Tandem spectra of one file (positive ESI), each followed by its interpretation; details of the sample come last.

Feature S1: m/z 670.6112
MAIN PEAKS (>20%): 670.6105 [C42H81NNaO3+ (precursor)]
OTHER PEAKS (<20%): 59.0610	233.1529 [C13H22NaO2+]	429.3344 [C26H46NaO3+]
Interpretation: Lipid Cer 42:2;O2 (C42H81NO3, [M+Na]+); chains and positions are not fixed. This ion alone may not settle the call. Estimated probability 0.92. Collision energy 30.

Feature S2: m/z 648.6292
MAIN PEAKS (>20%): 264.2683	630.6179	648.6286 [C42H82NO3+ (precursor)]
OTHER PEAKS (<20%): 55.0547	56.0501 [C3H6N+]	57.0705	60.0450	67.0548	69.0705	71.0861	79.0548	81.0704	82.0657 [C5H8N+]	83.0861	93.0703	95.0859	96.0813	97.1016	107.0856	109.1015	121.1012	135.1167	252.2683	262.2526	282.2788	384.3832	612.6096	618.6171
Interpretation: Lipid: Cer 18:1;O2/24:1 (C42H81NO3, [M+H]+). Collision energy 30.

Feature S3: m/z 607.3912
MAIN PEAKS (>20%): 57.0706 [C4H9+]	327.0780	383.1407	439.2035 [C26H32O4P+]	495.2661 [C30H40O4P+]	551.3289 [C34H48O4P+ (loss of C4H8)]	607.3915 [C38H56O4P+ (precursor)]
OTHER PEAKS (<20%): 55.0288	91.0548	147.1169	251.0468 [C12H12O4P+]	307.1087
Interpretation: Likely formula C38H55O4P ([M+H]+, ion C38H56O4P+). Class: Organic phosphoric acids and derivatives. Estimated probability 0.97. Collision energy 30.
Ranked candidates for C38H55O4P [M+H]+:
- CC(C)(C)c1ccc(OP(=O)(Oc2ccc(C(C)(C)C)cc2C(C)(C)C)Oc2ccc(C(C)(C)C)cc2C(C)(C)C)cc1 (in silico) 0.15
- (2-tert-butylphenyl) bis(2,4-ditert-butylphenyl) phosphate, CC(C)(C)c1ccc(OP(=O)(Oc2ccccc2C(C)(C)C)Oc2ccc(C(C)(C)C)cc2C(C)(C)C)c(C(C)(C)C)c1 0.14
- something else 0.71

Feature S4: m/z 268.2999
MAIN PEAKS (>20%): 268.2998 [C18H38N+ (precursor)]
OTHER PEAKS (<20%): 50.9894	55.0549 [C4H7+]	57.0706 [C4H9+]	67.0739	69.0705 [C5H9+]	71.0861 [C5H11+]	83.0336	83.0861 [C6H11+]	85.1017 [C6H13+]	97.1017 [C7H13+]	111.1172 [C8H15+]	190.1518
Interpretation: Ion formula C18H38N+; adduct and structure open. May be an in-source fragment. Estimated probability 1.00. Collision energy 30.

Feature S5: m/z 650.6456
MAIN PEAKS (>20%): 264.2684	632.6337
OTHER PEAKS (<20%): 56.0501	57.0705	67.0549	69.0704	70.0658	79.0547	81.0705	82.0657 [C5H8N+]	83.0860	88.0762	93.0702	95.0860	252.2683	282.2789	338.3412	339.3259	368.3878	614.6228	650.6437 [C42H84NO3+ (precursor)]
Interpretation: Lipid: Cer 18:1;O2/24:0 (C42H83NO3, [M+H]+). Collision energy 30.

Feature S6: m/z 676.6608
MAIN PEAKS (>20%): 264.2684	658.6494
OTHER PEAKS (<20%): 55.0548	56.0501	57.0705	59.0610	67.0548	69.0705	71.0860	81.0703	82.0656 [C5H8N+]	83.0860	93.0703	95.0861	96.0811	97.1015	107.0856	109.1013	121.1012	135.1165	252.2684	282.2789	292.2994	640.6396 [C44H82NO+ (loss of 2 H2O)]	641.3047	658.7132	676.6586 [C44H86NO3+ (precursor)]
Interpretation: Lipid: Cer 18:1;O2/26:1 (C44H85NO3, [M+H]+). Double-bond positions are not determined. Collision energy 30.

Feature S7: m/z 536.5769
MAIN PEAKS (>20%): 536.5765 [C36H74NO+ (precursor)]
OTHER PEAKS (<20%): 57.0706 [C4H9+]	71.0862 [C5H11+]	74.0606 [C3H8NO+]	85.1018 [C6H13+]	88.0763 [C4H10NO+]	102.0918 [C5H12NO+]	116.1073 [C6H14NO+]	134.1409	134.1474	256.2635 [C16H34NO+]	284.2948
Interpretation: Ion formula C36H74NO+; adduct and structure open. Class: Fatty Acyls. Estimated probability 0.99. Collision energy 30.

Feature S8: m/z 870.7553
MAIN PEAKS (>20%): 67.0548 [C5H7+]	69.0705 [C5H9+]	71.0861 [C5H11+]	79.0548 [C6H7+]	81.0704 [C6H9+]	93.0703 [C7H9+]	95.0859 [C7H11+]	109.1014 [C8H13+]	121.1012 [C9H13+]	261.2206	573.4872	575.5026	597.4871	835.5237	853.7273
OTHER PEAKS (<20%): 83.0860 [C6H11+]	85.1017 [C6H13+]	91.0547 [C7H7+]	97.1016 [C7H13+]	105.0702 [C8H9+]	107.0858 [C8H11+]	119.0856 [C9H11+]	123.1169 [C9H15+]	133.1012 [C10H13+]	135.1167 [C10H15+]	147.1166 [C11H15+]	852.4652	870.7570 [C55H100NO6+ (precursor)]
Interpretation: Level 3: TG 52:5 | C55H96O6 | [M+NH4]+. Sum composition; the individual chains are not resolved. Collision energy 30.

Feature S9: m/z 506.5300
MAIN PEAKS (>20%): 268.2998 [C18H38N+]	506.5298 [C34H68NO+ (precursor)]
OTHER PEAKS (<20%): 55.0550 [C4H7+]	57.0706 [C4H9+]	67.0548	69.0706 [C5H9+]	71.0862 [C5H11+]	81.0704 [C6H9+]	83.0862 [C6H11+]	85.1019 [C6H13+]	88.0763	95.0862 [C7H11+]	97.1017 [C7H13+]	109.1015 [C8H13+]	111.1172 [C8H15+]	123.1171	239.2370	256.2634	435.0567
Interpretation: Ion formula C34H68NO+; adduct and structure open. Class: Fatty Acyls. Estimated probability 1.00. Collision energy 30.

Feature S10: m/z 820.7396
MAIN PEAKS (>20%): 57.0706 [C4H9+]	67.0548 [C5H7+]	69.0705 [C5H9+]	81.0704 [C6H9+]	83.0860 [C6H11+]	95.0859 [C7H11+]	521.4561	547.4717	549.4873	575.5032
OTHER PEAKS (<20%): 71.0861 [C5H11+]	79.0548 [C6H7+]	85.1016 [C6H13+]	93.0703 [C7H9+]	97.1017 [C7H13+]	107.0858 [C8H11+]	109.1014 [C8H13+]	111.0806 [C7H11O+]	111.1170 [C8H15+]	121.1012 [C9H13+]	123.1169 [C9H15+]	135.1167 [C10H15+]	137.1325 [C10H17+]	158.1538 [C9H20NO+]	237.2208	313.2728	577.5187	603.5344
Interpretation: triacylglycerol; TG 48:2; C51H94O6; [M+NH4]+. Only the total of carbons and double bonds is known. Collision energy 30.

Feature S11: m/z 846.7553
MAIN PEAKS (>20%): 67.0549 [C5H7+]	69.0705 [C5H9+]	81.0704 [C6H9+]	83.0860 [C6H11+]	95.0860 [C7H11+]	547.4718	549.4872	573.4868	575.5030
OTHER PEAKS (<20%): 71.0861 [C5H11+]	79.0548 [C6H7+]	85.1016 [C6H13+]	93.0704 [C7H9+]	97.1015 [C7H13+]	107.0859 [C8H11+]	109.1015 [C8H13+]	111.0806 [C7H11O+]	111.1170 [C8H15+]	121.1013 [C9H13+]	123.1171 [C9H15+]	135.1168 [C10H15+]	137.1323 [C10H17+]	149.1324 [C11H17+]	237.2212 [C16H29O+]	265.2524	577.5173	601.5187	603.5319
Interpretation: [M+NH4]+ of TG 50:3, C53H96O6 (rule-based lipid annotation). Only the total of carbons and double bonds is known. Collision energy 30.

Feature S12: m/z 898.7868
MAIN PEAKS (>20%): 67.0549 [C5H7+]	69.0705 [C5H9+]	81.0704 [C6H9+]	93.0704 [C7H9+]	95.0860 [C7H11+]	121.1013 [C9H13+]	599.5032	601.5187	603.5347
OTHER PEAKS (<20%): 79.0548 [C6H7+]	83.0861 [C6H11+]	91.0547 [C7H7+]	97.1016 [C7H13+]	105.0702 [C8H9+]	107.0859 [C8H11+]	109.1014 [C8H13+]	111.1170 [C8H15+]	119.0857 [C9H11+]	123.1171 [C9H15+]	133.1013 [C10H13+]	135.1169 [C10H15+]	137.1324	149.1324 [C11H17+]	261.2211	265.2527 [C18H33O+]	339.2888	881.7598 [C57H101O6+ (loss of NH3)]	898.7872 [C57H104NO6+ (precursor)]
Interpretation: triacylglycerol; TG 54:5; C57H100O6; [M+NH4]+. Only the total of carbons and double bonds is known. Collision energy 30.

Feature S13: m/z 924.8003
MAIN PEAKS (>20%): 67.0549 [C5H7+]	69.0705 [C5H9+]	79.0548 [C6H7+]	81.0704 [C6H9+]	83.0861 [C6H11+]	93.0703 [C7H9+]	95.0860 [C7H11+]	107.0859 [C8H11+]	109.1014 [C8H13+]	121.1013 [C9H13+]	135.1168 [C10H15+]	597.4875	627.5344	629.5500	907.7743
OTHER PEAKS (<20%): 91.0547 [C7H7+]	97.1016 [C7H13+]	105.0702 [C8H9+]	119.0856 [C9H11+]	123.1169 [C9H15+]	131.0855 [C10H11+]	133.1011 [C10H13+]	147.1168 [C11H15+]	149.1323 [C11H17+]	261.2209	599.5037 [C39H67O4+]	625.5180	924.8015 [C59H106NO6+ (precursor)]
Interpretation: Level 3: TG 56:6 | C59H102O6 | [M+NH4]+. Only the total of carbons and double bonds is known. Collision energy 30.

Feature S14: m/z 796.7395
MAIN PEAKS (>20%): 57.0706 [C4H9+]	71.0862 [C5H11+]	81.0705 [C6H9+]	95.0860 [C7H11+]	523.4720	537.4874	551.5034
OTHER PEAKS (<20%): 67.0549 [C5H7+]	69.0705 [C5H9+]	83.0861 [C6H11+]	85.1018 [C6H13+]	97.1016 [C7H13+]	99.1172	109.1015 [C8H13+]	111.1172 [C8H15+]	123.1169 [C9H15+]	125.1327	130.8651	137.1326 [C10H17+]	151.1482	211.2054	225.2212	239.2368	495.4412 [C31H59O4+]	509.4564	565.5189	579.5356	796.7391 [C49H98NO6+ (precursor)]
Interpretation: [M+NH4]+ of TG 46:0, C49H94O6 (rule-based lipid annotation). Sum composition; the individual chains are not resolved. Collision energy 30.

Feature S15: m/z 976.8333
MAIN PEAKS (>20%): 603.5339	677.5490	851.4625	923.4628	941.4769	958.4140	959.8054	976.8323 [C63H110NO6+ (precursor)]
OTHER PEAKS (<20%): 339.2679	339.2899 [C21H39O3+]	575.5029	581.9769	629.5502	651.5349 [C43H71O4+]	659.5981 [C43H79O4+]	675.5378	679.5660	699.2174	705.5816	717.2291	811.3445	829.3527	853.4785	886.4161	927.4596	942.4257	944.4817	959.4836
Interpretation: triacylglycerol; TG 60:8; C63H106O6; [M+NH4]+. Only the total of carbons and double bonds is known. Collision energy 30.

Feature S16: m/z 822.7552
MAIN PEAKS (>20%): 57.0705 [C4H9+]	67.0548 [C5H7+]	69.0705 [C5H9+]	71.0861 [C5H11+]	81.0704 [C6H9+]	83.0861 [C6H11+]	95.0859 [C7H11+]	109.1015 [C8H13+]	523.4717	549.4873	551.5031	577.5183
OTHER PEAKS (<20%): 61.0532	79.0548 [C6H7+]	85.1017 [C6H13+]	93.0703 [C7H9+]	97.1016 [C7H13+]	107.0858	111.1170 [C8H15+]	121.1012 [C9H13+]	123.1171 [C9H15+]	135.1168 [C10H15+]	137.1324 [C10H17+]	219.2103	237.2211	239.2362	313.2736	521.4549
Interpretation: triacylglycerol; TG 48:1; C51H96O6; [M+NH4]+. Collision energy 30.

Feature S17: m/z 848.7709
MAIN PEAKS (>20%): 67.0549 [C5H7+]	69.0705 [C5H9+]	71.0861 [C5H11+]	81.0704 [C6H9+]	83.0861 [C6H11+]	95.0860 [C7H11+]	549.4875	575.5029	577.5189	603.5342
OTHER PEAKS (<20%): 61.0532	79.0548 [C6H7+]	85.1017 [C6H13+]	93.0703 [C7H9+]	97.1016 [C7H13+]	107.0857 [C8H11+]	109.1015 [C8H13+]	111.1172 [C8H15+]	121.1012 [C9H13+]	123.1170 [C9H15+]	135.1168 [C10H15+]	137.1321 [C10H17+]	149.1325 [C11H17+]	239.2366	265.2526 [C18H33O+]	313.2735	551.5020	848.7680 [C53H102NO6+ (precursor)]
Interpretation: [M+NH4]+ of TG 50:2, C53H98O6 (rule-based lipid annotation). Collision energy 30.

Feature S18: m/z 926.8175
MAIN PEAKS (>20%): 67.0549 [C5H7+]	69.0705 [C5H9+]	79.0548 [C6H7+]	81.0705 [C6H9+]	83.0861 [C6H11+]	93.0704 [C7H9+]	95.0860 [C7H11+]	97.1016 [C7H13+]	107.0858 [C8H11+]	109.1015 [C8H13+]	121.1013 [C9H13+]	599.5031	627.5346	629.5504	631.5659	909.7909 [C59H105O6+ (loss of NH3)]
OTHER PEAKS (<20%): 71.0861 [C5H11+]	91.0548 [C7H7+]	105.0702 [C8H9+]	119.0857 [C9H11+]	123.1171 [C9H15+]	135.1169 [C10H15+]	149.1324 [C11H17+]	261.2211	577.5181	603.5344	653.5500	926.8180 [C59H108NO6+ (precursor)]
Interpretation: Level 3: TG 56:5 | C59H104O6 | [M+NH4]+. Sum composition; the individual chains are not resolved. Collision energy 30.

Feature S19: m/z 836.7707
MAIN PEAKS (>20%): 69.0704 [C5H9+]	71.0861 [C5H11+]	81.0704 [C6H9+]	83.0861 [C6H11+]	95.0860 [C7H11+]	109.1015 [C8H13+]	537.4877	551.5020	563.5027	577.5182
OTHER PEAKS (<20%): 67.0548 [C5H7+]	85.1017 [C6H13+]	93.0702 [C7H9+]	97.1017 [C7H13+]	107.0859 [C8H11+]	111.1171 [C8H15+]	121.1013 [C9H13+]	123.1171 [C9H15+]	135.1168 [C10H15+]	137.1326 [C10H17+]	149.1326	239.2366	251.2362	523.4697	535.4711	549.4867	565.5198 [C36H69O4+]	591.5338
Interpretation: triacylglycerol; TG 49:1; C52H98O6; [M+NH4]+. Only the total of carbons and double bonds is known. Collision energy 30.

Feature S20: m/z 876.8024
MAIN PEAKS (>20%): 95.0860 [C7H11+]	577.5189	603.5345
OTHER PEAKS (<20%): 67.0549 [C5H7+]	67.0583	69.0705 [C5H9+]	71.0861 [C5H11+]	79.0548	81.0704 [C6H9+]	83.0861 [C6H11+]	85.1017 [C6H13+]	93.0704 [C7H9+]	97.1016 [C7H13+]	107.0859 [C8H11+]	109.1014 [C8H13+]	111.1170	121.1013 [C9H13+]	123.1169 [C9H15+]	135.1169 [C10H15+]	137.1325	149.1323	239.2364	247.2420	265.2525	549.4867	575.5040 [C37H67O4+]	605.5497	876.7995 [C55H106NO6+ (precursor)]
Interpretation: Lipid: TG 52:2 (C55H102O6, [M+NH4]+). Sum composition; the individual chains are not resolved. Collision energy 30.

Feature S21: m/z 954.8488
MAIN PEAKS (>20%): 67.0549 [C5H7+]	69.0705 [C5H9+]	79.0548 [C6H7+]	81.0704 [C6H9+]	83.0861 [C6H11+]	93.0704 [C7H9+]	95.0860 [C7H11+]	97.1015 [C7H13+]	107.0859 [C8H11+]	109.1014 [C8H13+]	121.1013 [C9H13+]	135.1170 [C10H15+]	599.5027	627.5347	657.5809	659.5970
OTHER PEAKS (<20%): 71.0861 [C5H11+]	91.0547 [C7H7+]	111.1169 [C8H15+]	119.0856 [C9H11+]	123.1169 [C9H15+]	149.1323 [C11H17+]	261.2209	629.5488	655.5663 [C43H75O4+]	936.5648	937.8237 [C61H109O6+ (loss of NH3)]	954.8425 [C61H112NO6+ (precursor)]
Interpretation: triacylglycerol; TG 58:5; C61H108O6; [M+NH4]+. Collision energy 30.

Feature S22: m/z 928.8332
MAIN PEAKS (>20%): 67.0549 [C5H7+]	69.0705 [C5H9+]	81.0704 [C6H9+]	83.0861 [C6H11+]	95.0860 [C7H11+]	97.1016 [C7H13+]	109.1014 [C8H13+]	601.5187	629.5500	631.5657
OTHER PEAKS (<20%): 71.0861 [C5H11+]	79.0548 [C6H7+]	91.0548 [C7H7+]	93.0704 [C7H9+]	107.0858 [C8H11+]	111.1171 [C8H15+]	121.1013 [C9H13+]	123.1170 [C9H15+]	135.1168 [C10H15+]	149.1324 [C11H17+]	263.2369 [C18H31O+]	265.2527 [C18H33O+]	599.5030	603.5344	627.5353 [C41H71O4+]	633.5820 [C41H77O4+]	911.8072 [C59H107O6+ (loss of NH3)]	928.8341 [C59H110NO6+ (precursor)]
Interpretation: triacylglycerol; TG 56:4; C59H106O6; [M+NH4]+. Collision energy 30.
